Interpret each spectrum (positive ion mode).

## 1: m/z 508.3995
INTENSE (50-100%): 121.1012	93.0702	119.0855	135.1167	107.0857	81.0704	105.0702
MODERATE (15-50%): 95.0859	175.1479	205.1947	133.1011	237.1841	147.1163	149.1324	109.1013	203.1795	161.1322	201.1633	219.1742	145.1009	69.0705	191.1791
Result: Fragment formulas: 121.1012 C9H13+, 93.0702 C7H9+. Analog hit: alisol A 24-acetate | CC(=O)OC(C(O)CC(C)C1=C2CC(O)C3C4(C)CCC(=O)C(C)(C)C4CCC3(C)C2(C)CC1)C(C)(C)O | [M+NH4]+ | delta -42.0106 | -C2H2O. 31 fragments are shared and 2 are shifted. Likely C30H50O5, observed as [M+NH4]+. Reads as an acetyl group removed. The link is tentative. CE 27.5.

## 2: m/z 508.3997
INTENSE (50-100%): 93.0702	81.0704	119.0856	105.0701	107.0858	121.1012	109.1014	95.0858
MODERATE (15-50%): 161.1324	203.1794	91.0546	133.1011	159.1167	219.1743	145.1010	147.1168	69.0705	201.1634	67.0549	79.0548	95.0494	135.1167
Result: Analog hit: alisol A 24-acetate | CC(=O)OC(C(O)CC(C)C1=C2CC(O)C3C4(C)CCC(=O)C(C)(C)C4CCC3(C)C2(C)CC1)C(C)(C)O | [M+NH4]+ | delta -42.0106 | -C2H2O. 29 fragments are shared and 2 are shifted. That gives C30H50O5 ([M+NH4]+). Suggests an acetyl group removed. The scaffold is a hypothesis. CE 27.5.

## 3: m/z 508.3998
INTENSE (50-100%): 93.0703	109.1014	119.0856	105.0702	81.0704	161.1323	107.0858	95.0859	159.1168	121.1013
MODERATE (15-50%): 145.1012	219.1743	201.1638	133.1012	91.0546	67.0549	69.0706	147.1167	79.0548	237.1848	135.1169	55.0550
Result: Peaks explained: 109.1014 C8H13+, 93.0703 C7H9+. Composition C30H54NO5+; not identified further. CE 27.5.

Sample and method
Organism listed for the study: Illicium henryi
Mass spectrometer: Q Exactive
Dataset: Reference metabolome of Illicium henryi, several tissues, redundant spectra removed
